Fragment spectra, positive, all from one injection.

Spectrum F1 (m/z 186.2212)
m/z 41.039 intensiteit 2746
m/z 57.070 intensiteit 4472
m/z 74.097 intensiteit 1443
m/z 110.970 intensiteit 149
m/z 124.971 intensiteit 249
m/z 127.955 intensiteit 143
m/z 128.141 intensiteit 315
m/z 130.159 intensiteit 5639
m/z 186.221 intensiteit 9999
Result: Composition C12H28N+; not identified further. Estimated probability 1.00.
Annotated peaks: m/z 41.039 C3H5+; m/z 57.070 C4H9+; m/z 74.097 C4H12N+; m/z 130.159 C8H20N+; m/z 186.221 precursor

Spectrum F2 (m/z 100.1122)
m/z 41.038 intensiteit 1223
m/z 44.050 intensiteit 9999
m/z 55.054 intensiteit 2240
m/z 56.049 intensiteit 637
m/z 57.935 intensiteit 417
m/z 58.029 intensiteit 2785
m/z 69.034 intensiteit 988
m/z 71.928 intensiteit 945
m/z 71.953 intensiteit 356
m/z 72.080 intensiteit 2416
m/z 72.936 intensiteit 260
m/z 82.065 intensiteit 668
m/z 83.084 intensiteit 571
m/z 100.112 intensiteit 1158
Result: Ion C6H14N+, likely [M+H]+ of C6H13N; structure open. Estimated probability 0.97.
Annotated peaks: m/z 41.038 C3H5+; m/z 44.050 C2H6N+; m/z 55.054 C4H7+; m/z 56.049 C3H6N+; m/z 72.080 C4H10N+; m/z 100.112 precursor
Candidates for C6H13N [M+H]+, with the chance of each: CC1CCCCN1, p=13%; Cyclohexylamine, NC1CCCCC1, p=6%; 2,5-dimethylpyrrolidine, CC1CCC(C)N1, p=3%; something else, p=78%

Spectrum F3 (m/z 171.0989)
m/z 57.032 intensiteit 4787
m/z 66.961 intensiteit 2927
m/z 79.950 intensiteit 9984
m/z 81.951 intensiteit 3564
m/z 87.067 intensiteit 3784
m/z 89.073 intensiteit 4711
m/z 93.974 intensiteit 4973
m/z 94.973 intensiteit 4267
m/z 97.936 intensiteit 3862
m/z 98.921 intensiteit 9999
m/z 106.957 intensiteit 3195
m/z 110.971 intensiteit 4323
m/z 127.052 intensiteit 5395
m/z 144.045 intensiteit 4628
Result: No confident match or formula.

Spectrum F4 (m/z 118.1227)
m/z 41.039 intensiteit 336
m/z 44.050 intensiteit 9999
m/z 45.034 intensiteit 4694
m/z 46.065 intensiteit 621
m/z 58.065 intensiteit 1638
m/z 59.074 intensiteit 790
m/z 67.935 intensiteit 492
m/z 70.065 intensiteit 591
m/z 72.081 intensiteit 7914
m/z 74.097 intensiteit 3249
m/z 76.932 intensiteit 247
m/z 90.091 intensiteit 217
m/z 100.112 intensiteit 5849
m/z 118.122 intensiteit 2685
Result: Putatively N,N-Diethylethanolamine (C6H15NO, [M+H]+): CCN(CC)CCO. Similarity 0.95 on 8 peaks.
Annotated peaks: m/z 44.050 C2H6N+; m/z 45.034 C2H5O+; m/z 46.065 C2H8N+; m/z 58.065 C3H8N+; m/z 70.065 C4H8N+; m/z 72.081 C4H10N+; m/z 74.097 C4H12N+; m/z 100.112 C6H14N+; m/z 118.122 precursor

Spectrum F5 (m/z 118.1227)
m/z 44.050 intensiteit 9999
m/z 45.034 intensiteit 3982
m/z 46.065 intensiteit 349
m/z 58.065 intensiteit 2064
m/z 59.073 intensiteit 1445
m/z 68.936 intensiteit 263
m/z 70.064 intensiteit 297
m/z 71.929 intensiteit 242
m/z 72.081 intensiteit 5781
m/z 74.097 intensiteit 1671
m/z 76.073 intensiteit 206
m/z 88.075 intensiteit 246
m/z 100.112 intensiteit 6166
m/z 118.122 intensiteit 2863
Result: Neutral formula C6H15NO ([M+H]+); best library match N,N-Diethylethanolamine, SMILES CCN(CC)CCO. Stereochemistry is not determined. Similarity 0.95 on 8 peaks.
Annotated peaks: m/z 44.050 C2H6N+; m/z 45.034 C2H5O+; m/z 46.065 C2H8N+; m/z 58.065 C3H8N+; m/z 70.064 C4H8N+; m/z 72.081 C4H10N+; m/z 74.097 C4H12N+; m/z 100.112 C6H14N+; m/z 118.122 precursor

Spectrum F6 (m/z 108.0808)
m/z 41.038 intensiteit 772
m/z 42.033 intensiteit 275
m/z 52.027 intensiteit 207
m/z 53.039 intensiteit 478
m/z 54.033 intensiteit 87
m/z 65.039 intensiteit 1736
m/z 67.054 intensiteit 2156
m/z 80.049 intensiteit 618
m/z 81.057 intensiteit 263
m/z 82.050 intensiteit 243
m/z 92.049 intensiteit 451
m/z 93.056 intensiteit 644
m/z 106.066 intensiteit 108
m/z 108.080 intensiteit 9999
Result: 2,6-Dimethylpyridine, C7H9N, [M+H]+, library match (level 2). SMILES Cc1cccc(C)n1 A positional isomer or stereoisomer could give the same spectrum. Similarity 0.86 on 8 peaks.
Annotated peaks: m/z 41.038 C3H5+; m/z 42.033 C2H4N+; m/z 65.039 C5H5+; m/z 67.054 C5H7+; m/z 80.049 C5H6N+; m/z 92.049 C6H6N+; m/z 93.056 C6H7N+•; m/z 108.080 precursor

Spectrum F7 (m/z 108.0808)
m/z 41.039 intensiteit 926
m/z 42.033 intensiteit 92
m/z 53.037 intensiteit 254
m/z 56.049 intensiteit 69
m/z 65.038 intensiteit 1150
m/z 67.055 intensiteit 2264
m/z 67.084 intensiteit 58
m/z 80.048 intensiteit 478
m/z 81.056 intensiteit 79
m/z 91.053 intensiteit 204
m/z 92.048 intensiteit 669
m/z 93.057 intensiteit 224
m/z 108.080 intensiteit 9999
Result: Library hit: 2,6-Dimethylpyridine; C7H9N; [M+H]+; c1ccc(C)nc1C. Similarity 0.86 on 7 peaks.
Annotated peaks: m/z 41.039 C3H5+; m/z 42.033 C2H4N+; m/z 65.038 C5H5+; m/z 67.055 C5H7+; m/z 80.048 C5H6N+; m/z 108.080 precursor

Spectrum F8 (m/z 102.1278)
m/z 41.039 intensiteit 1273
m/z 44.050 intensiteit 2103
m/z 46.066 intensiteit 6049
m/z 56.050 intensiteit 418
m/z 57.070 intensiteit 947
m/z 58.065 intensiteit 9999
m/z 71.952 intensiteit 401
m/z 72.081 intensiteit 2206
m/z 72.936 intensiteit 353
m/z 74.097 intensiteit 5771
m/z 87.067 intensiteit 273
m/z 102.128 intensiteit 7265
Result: Composition C6H16N+; not identified further. Likely class: Organonitrogen compounds. Estimated probability 1.00.
Annotated peaks: m/z 41.039 C3H5+; m/z 44.050 C2H6N+; m/z 46.066 C2H8N+; m/z 57.070 C4H9+; m/z 58.065 C3H8N+; m/z 72.081 C4H10N+; m/z 74.097 C4H12N+; m/z 102.128 precursor

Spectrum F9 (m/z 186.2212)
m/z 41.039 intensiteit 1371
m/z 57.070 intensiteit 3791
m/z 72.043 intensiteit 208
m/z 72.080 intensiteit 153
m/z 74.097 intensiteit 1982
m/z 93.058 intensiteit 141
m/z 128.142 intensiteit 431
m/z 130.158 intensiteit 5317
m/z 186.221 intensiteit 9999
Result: [M+H]+ of Tributylamine (C12H27N); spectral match. C(CC)CN(CCCC)CCCC No standard was run, so an isomer is possible. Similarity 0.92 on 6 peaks.
Annotated peaks: m/z 57.070 C4H9+; m/z 72.080 C4H10N+; m/z 74.097 C4H12N+; m/z 130.158 C8H20N+; m/z 186.221 precursor

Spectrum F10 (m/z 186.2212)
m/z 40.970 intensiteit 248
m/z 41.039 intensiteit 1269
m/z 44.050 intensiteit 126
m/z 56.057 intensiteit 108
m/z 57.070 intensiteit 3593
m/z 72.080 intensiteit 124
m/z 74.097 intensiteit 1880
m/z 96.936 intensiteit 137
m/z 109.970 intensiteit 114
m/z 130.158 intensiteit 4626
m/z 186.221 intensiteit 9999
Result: Composition C12H28N+; not identified further. Estimated probability 1.00.
Annotated peaks: m/z 41.039 C3H5+; m/z 57.070 C4H9+; m/z 74.097 C4H12N+; m/z 130.158 C8H20N+; m/z 186.221 precursor

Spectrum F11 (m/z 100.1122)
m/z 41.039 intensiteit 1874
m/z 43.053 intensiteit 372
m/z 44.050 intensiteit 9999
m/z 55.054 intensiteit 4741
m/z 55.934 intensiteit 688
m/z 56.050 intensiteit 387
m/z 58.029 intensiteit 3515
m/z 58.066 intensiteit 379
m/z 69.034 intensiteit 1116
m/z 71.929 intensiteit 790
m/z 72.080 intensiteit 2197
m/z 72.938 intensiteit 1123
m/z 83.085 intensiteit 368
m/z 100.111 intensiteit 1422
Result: Ion C6H14N+, likely [M+H]+ of C6H13N; structure open. Estimated probability 0.97.
Annotated peaks: m/z 41.039 C3H5+; m/z 44.050 C2H6N+; m/z 55.054 C4H7+; m/z 72.080 C4H10N+; m/z 100.111 precursor
Candidates for C6H13N [M+H]+, with the chance of each: CC1CCCCN1, p=13%; Cyclohexylamine, NC1CCCCC1, p=6%; 2,5-dimethylpyrrolidine, CC1CCC(C)N1, p=3%; something else, p=78%

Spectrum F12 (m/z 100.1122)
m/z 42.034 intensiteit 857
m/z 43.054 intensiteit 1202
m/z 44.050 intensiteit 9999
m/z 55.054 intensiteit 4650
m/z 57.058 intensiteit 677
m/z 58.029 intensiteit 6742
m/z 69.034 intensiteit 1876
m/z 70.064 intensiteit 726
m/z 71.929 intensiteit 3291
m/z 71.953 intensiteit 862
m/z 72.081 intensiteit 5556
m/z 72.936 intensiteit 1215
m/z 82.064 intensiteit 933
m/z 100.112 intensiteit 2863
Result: Ion C6H14N+, likely [M+H]+ of C6H13N; structure open. Estimated probability 0.96.
Annotated peaks: m/z 42.034 C2H4N+; m/z 43.054 C3H7+; m/z 44.050 C2H6N+; m/z 55.054 C4H7+; m/z 72.081 C4H10N+; m/z 100.112 precursor
Candidates for C6H13N [M+H]+, with the chance of each: CC1CCCCN1, p=13%; Cyclohexylamine, NC1CCCCC1, p=6%; 2,5-dimethylpyrrolidine, CC1CCC(C)N1, p=3%; something else, p=78%

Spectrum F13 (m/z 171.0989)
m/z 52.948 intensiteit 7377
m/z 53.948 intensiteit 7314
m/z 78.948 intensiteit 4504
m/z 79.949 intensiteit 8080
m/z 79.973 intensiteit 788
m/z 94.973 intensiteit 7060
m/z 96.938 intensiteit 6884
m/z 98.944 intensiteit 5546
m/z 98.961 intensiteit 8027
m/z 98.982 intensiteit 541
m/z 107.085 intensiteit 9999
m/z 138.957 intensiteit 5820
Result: Unknown.

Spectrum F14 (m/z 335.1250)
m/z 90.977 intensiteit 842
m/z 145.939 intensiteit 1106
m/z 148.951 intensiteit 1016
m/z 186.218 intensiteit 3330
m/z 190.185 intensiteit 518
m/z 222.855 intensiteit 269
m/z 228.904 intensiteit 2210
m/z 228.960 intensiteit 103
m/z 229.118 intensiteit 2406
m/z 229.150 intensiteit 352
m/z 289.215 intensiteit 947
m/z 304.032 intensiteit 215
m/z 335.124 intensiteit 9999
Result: Unassigned.

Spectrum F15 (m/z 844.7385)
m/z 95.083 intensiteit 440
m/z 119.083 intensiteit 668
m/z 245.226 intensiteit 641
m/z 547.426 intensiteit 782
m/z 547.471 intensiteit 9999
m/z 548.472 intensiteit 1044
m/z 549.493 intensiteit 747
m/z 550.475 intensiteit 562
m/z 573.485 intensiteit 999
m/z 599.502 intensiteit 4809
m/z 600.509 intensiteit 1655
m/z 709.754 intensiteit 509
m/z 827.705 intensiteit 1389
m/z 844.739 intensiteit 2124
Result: Level 3: TG 50:4 | C53H94O6 | [M+NH4]+.
Annotated peaks: m/z 245.226 C18H29+; m/z 547.471 C35H63O4+; m/z 573.485 C37H65O4+; m/z 599.502 C39H67O4+; m/z 600.509 C39H68O4+•; m/z 709.754 C51H97+; m/z 844.739 precursor

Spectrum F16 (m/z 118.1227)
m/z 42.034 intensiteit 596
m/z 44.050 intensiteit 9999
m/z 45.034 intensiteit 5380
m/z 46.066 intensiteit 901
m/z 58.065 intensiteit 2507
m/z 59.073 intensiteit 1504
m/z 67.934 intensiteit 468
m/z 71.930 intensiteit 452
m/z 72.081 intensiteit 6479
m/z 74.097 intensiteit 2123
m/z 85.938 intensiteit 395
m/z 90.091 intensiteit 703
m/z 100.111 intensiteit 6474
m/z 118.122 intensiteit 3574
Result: Neutral formula C6H15NO ([M+H]+); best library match N,N-Diethylethanolamine, SMILES CCN(CC)CCO. No standard was run, so an isomer is possible. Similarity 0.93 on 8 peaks.
Annotated peaks: m/z 44.050 C2H6N+; m/z 45.034 C2H5O+; m/z 46.066 C2H8N+; m/z 58.065 C3H8N+; m/z 72.081 C4H10N+; m/z 74.097 C4H12N+; m/z 100.111 C6H14N+; m/z 118.122 precursor

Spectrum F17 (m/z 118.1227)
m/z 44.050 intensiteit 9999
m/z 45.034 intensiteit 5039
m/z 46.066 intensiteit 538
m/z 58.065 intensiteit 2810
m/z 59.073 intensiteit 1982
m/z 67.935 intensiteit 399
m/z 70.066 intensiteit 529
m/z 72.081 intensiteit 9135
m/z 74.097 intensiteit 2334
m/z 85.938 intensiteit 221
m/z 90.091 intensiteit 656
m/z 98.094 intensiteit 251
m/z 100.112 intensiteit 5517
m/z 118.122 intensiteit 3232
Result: C6H15NO, seen as [M+H]+. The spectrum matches N,N-Diethylethanolamine, CCN(CC)CCO (MSI level 2). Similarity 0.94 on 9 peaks.
Annotated peaks: m/z 44.050 C2H6N+; m/z 45.034 C2H5O+; m/z 46.066 C2H8N+; m/z 58.065 C3H8N+; m/z 72.081 C4H10N+; m/z 74.097 C4H12N+; m/z 100.112 C6H14N+; m/z 118.122 precursor

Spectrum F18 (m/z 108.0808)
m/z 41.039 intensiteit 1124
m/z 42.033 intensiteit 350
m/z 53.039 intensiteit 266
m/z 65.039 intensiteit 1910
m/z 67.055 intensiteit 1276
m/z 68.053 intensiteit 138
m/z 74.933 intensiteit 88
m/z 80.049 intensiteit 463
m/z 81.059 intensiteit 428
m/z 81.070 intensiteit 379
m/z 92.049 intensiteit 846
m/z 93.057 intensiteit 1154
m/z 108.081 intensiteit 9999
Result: Putatively 2,6-Dimethylpyridine (C7H9N, [M+H]+): Cc1cccc(C)n1 Regioisomers cannot be ruled out by MS2. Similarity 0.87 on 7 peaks.
Annotated peaks: m/z 41.039 C3H5+; m/z 42.033 C2H4N+; m/z 65.039 C5H5+; m/z 67.055 C5H7+; m/z 80.049 C5H6N+; m/z 92.049 C6H6N+; m/z 93.057 C6H7N+•; m/z 108.081 precursor

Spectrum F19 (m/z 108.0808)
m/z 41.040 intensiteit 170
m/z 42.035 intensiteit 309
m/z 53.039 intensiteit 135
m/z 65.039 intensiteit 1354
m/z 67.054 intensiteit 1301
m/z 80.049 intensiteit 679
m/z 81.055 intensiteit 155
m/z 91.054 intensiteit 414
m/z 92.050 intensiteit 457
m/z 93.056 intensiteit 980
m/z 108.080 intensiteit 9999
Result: Putatively 2,6-Dimethylpyridine (C7H9N, [M+H]+): Cc1cccc(C)n1 A positional isomer or stereoisomer could give the same spectrum. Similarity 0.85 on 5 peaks.
Annotated peaks: m/z 65.039 C5H5+; m/z 67.054 C5H7+; m/z 80.049 C5H6N+; m/z 92.050 C6H6N+; m/z 108.080 precursor

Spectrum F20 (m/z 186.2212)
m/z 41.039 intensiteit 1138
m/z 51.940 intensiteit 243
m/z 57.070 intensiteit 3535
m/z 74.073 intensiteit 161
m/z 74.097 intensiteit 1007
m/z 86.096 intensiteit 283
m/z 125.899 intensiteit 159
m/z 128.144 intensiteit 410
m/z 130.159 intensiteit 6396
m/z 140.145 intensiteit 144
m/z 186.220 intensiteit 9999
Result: Composition C12H28N+; not identified further. Likely class: Organonitrogen compounds. Estimated probability 1.00.
Annotated peaks: m/z 41.039 C3H5+; m/z 57.070 C4H9+; m/z 74.097 C4H12N+; m/z 86.096 C5H12N+; m/z 130.159 C8H20N+; m/z 186.220 precursor

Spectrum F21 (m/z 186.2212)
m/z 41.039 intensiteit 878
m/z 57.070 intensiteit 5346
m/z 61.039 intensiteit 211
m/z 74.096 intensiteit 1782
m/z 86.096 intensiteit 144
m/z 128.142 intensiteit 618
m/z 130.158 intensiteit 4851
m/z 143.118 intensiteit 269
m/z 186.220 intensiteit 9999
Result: Composition C12H28N+; not identified further. Estimated probability 1.00.
Annotated peaks: m/z 41.039 C3H5+; m/z 57.070 C4H9+; m/z 74.096 C4H12N+; m/z 128.142 C8H18N+; m/z 130.158 C8H20N+; m/z 186.220 precursor

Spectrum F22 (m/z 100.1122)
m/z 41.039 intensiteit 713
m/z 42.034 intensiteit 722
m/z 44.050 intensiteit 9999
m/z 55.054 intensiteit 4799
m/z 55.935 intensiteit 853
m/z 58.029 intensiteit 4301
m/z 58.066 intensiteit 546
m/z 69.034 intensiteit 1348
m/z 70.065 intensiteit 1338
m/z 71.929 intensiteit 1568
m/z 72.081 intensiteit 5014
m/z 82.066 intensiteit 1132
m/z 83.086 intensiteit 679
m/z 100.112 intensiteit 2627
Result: Ion C6H14N+, likely [M+H]+ of C6H13N; structure open. Estimated probability 0.97.
Annotated peaks: m/z 41.039 C3H5+; m/z 42.034 C2H4N+; m/z 44.050 C2H6N+; m/z 55.054 C4H7+; m/z 58.066 C3H8N+; m/z 70.065 C4H8N+; m/z 72.081 C4H10N+; m/z 83.086 C6H11+; m/z 100.112 precursor
Candidates for C6H13N [M+H]+, with the chance of each: CC1CCCCN1, p=13%; Cyclohexylamine, NC1CCCCC1, p=6%; 2,5-dimethylpyrrolidine, CC1CCC(C)N1, p=3%; something else, p=78%

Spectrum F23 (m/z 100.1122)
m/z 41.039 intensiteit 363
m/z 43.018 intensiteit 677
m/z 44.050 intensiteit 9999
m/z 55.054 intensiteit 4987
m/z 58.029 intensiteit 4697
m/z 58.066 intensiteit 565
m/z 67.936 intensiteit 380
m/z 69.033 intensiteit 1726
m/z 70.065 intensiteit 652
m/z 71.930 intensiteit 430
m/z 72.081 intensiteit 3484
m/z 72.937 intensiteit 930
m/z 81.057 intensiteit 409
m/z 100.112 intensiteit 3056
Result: Ion C6H14N+, likely [M+H]+ of C6H13N; structure open. Estimated probability 0.97.
Annotated peaks: m/z 44.050 C2H6N+; m/z 55.054 C4H7+; m/z 70.065 C4H8N+; m/z 72.081 C4H10N+; m/z 100.112 precursor
Candidates for C6H13N [M+H]+, with the chance of each: CC1CCCCN1, p=13%; Cyclohexylamine, NC1CCCCC1, p=6%; 2,5-dimethylpyrrolidine, CC1CCC(C)N1, p=3%; something else, p=78%

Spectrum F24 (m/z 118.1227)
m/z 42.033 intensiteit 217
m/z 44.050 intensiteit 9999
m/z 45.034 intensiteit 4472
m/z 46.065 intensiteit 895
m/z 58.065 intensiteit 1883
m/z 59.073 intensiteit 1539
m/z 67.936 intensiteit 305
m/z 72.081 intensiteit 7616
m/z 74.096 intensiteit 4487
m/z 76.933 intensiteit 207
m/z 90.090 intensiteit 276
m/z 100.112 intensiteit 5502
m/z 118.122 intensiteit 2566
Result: Neutral formula C6H15NO ([M+H]+); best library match N,N-Diethylethanolamine, SMILES CCN(CC)CCO. Stereochemistry is not determined. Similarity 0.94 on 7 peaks.
Annotated peaks: m/z 44.050 C2H6N+; m/z 45.034 C2H5O+; m/z 46.065 C2H8N+; m/z 58.065 C3H8N+; m/z 72.081 C4H10N+; m/z 74.096 C4H12N+; m/z 100.112 C6H14N+; m/z 118.122 precursor

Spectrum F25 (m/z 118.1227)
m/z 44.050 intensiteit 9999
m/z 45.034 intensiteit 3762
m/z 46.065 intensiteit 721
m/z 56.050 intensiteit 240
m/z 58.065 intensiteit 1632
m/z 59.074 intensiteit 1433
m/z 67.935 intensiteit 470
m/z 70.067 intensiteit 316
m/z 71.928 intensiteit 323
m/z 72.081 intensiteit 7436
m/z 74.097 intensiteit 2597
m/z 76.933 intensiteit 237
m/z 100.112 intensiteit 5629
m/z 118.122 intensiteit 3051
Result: C6H15NO, seen as [M+H]+. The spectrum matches N,N-Diethylethanolamine, CCN(CC)CCO (MSI level 2). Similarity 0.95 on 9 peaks.
Annotated peaks: m/z 44.050 C2H6N+; m/z 45.034 C2H5O+; m/z 46.065 C2H8N+; m/z 56.050 C3H6N+; m/z 58.065 C3H8N+; m/z 72.081 C4H10N+; m/z 74.097 C4H12N+; m/z 100.112 C6H14N+; m/z 118.122 precursor

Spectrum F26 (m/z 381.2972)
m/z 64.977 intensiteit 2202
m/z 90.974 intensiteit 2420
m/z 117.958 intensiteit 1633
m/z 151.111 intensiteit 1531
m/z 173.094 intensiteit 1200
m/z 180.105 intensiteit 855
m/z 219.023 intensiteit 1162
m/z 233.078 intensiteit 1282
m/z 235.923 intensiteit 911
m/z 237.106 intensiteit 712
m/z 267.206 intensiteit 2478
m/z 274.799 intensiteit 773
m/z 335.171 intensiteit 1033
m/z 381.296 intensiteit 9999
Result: Unknown.

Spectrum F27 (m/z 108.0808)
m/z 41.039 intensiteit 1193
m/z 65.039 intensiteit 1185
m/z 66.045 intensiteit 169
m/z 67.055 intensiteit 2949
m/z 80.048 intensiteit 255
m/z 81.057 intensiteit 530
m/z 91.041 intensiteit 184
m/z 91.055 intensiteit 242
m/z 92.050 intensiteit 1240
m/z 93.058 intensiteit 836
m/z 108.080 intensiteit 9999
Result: [M+H]+ of 2,6-Dimethylpyridine (C7H9N); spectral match. Cc1cccc(C)n1 Regioisomers cannot be ruled out by MS2. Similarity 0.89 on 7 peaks.
Annotated peaks: m/z 41.039 C3H5+; m/z 65.039 C5H5+; m/z 67.055 C5H7+; m/z 80.048 C5H6N+; m/z 92.050 C6H6N+; m/z 93.058 C6H7N+•; m/z 108.080 precursor

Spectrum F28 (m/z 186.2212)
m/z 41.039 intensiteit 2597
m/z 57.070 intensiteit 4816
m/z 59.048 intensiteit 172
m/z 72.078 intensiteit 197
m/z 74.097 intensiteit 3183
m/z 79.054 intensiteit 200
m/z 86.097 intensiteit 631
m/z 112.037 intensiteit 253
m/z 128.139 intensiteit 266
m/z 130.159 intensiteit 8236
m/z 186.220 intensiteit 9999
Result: Composition C12H28N+; not identified further. Estimated probability 1.00.
Annotated peaks: m/z 41.039 C3H5+; m/z 57.070 C4H9+; m/z 74.097 C4H12N+; m/z 86.097 C5H12N+; m/z 130.159 C8H20N+; m/z 186.220 precursor

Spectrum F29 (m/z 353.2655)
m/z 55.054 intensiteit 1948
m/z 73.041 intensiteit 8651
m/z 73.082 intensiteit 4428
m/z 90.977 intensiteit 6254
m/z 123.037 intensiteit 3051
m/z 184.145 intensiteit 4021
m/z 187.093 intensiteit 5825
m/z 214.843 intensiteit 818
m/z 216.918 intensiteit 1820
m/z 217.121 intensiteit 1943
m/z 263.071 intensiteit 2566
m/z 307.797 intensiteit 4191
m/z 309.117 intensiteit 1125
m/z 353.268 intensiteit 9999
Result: No annotation.

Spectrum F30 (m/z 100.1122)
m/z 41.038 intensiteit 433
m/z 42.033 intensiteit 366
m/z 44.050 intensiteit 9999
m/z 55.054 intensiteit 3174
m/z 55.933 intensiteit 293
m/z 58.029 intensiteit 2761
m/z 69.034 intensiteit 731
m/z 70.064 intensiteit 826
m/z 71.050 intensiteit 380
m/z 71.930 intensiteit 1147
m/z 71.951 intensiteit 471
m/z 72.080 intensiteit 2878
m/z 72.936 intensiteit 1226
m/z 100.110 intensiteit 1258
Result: Ion C6H14N+, likely [M+H]+ of C6H13N; structure open. Estimated probability 0.97.
Annotated peaks: m/z 41.038 C3H5+; m/z 44.050 C2H6N+; m/z 55.054 C4H7+; m/z 70.064 C4H8N+; m/z 72.080 C4H10N+
Candidates for C6H13N [M+H]+, with the chance of each: CC1CCCCN1, p=13%; Cyclohexylamine, NC1CCCCC1, p=6%; 2,5-dimethylpyrrolidine, CC1CCC(C)N1, p=3%; something else, p=78%

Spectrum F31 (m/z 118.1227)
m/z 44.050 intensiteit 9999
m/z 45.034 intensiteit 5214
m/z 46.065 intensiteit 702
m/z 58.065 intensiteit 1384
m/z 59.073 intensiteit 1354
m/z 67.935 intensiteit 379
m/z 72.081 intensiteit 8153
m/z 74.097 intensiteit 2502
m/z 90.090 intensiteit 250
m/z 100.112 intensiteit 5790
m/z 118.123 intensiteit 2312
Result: N,N-Diethylethanolamine, C6H15NO, [M+H]+, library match (level 2). SMILES CCN(CC)CCO. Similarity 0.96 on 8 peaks.
Annotated peaks: m/z 44.050 C2H6N+; m/z 45.034 C2H5O+; m/z 46.065 C2H8N+; m/z 58.065 C3H8N+; m/z 72.081 C4H10N+; m/z 74.097 C4H12N+; m/z 100.112 C6H14N+; m/z 118.123 precursor

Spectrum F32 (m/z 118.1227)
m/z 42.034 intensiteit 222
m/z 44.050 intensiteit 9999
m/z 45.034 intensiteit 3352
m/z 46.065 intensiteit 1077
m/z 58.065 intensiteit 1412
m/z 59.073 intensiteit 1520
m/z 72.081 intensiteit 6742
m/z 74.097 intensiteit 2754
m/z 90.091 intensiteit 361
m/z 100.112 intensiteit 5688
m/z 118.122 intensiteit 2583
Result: [M+H]+ of N,N-Diethylethanolamine (C6H15NO); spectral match. N(CC)(CC)CCO. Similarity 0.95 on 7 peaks.
Annotated peaks: m/z 44.050 C2H6N+; m/z 45.034 C2H5O+; m/z 46.065 C2H8N+; m/z 58.065 C3H8N+; m/z 72.081 C4H10N+; m/z 74.097 C4H12N+; m/z 100.112 C6H14N+; m/z 118.122 precursor

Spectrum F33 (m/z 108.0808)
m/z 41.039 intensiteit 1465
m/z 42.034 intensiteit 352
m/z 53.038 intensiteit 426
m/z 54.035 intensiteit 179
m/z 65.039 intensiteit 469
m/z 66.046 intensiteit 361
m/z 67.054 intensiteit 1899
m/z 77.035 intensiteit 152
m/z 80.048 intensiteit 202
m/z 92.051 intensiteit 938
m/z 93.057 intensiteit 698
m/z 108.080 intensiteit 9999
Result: Putatively 2,6-Dimethylpyridine (C7H9N, [M+H]+): Cc1cccc(C)n1. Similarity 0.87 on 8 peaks.
Annotated peaks: m/z 41.039 C3H5+; m/z 42.034 C2H4N+; m/z 65.039 C5H5+; m/z 67.054 C5H7+; m/z 93.057 C6H7N+•; m/z 108.080 precursor

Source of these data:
Species: Homo sapiens
Instrument: 6545 Q-TOF LC/MS
Project: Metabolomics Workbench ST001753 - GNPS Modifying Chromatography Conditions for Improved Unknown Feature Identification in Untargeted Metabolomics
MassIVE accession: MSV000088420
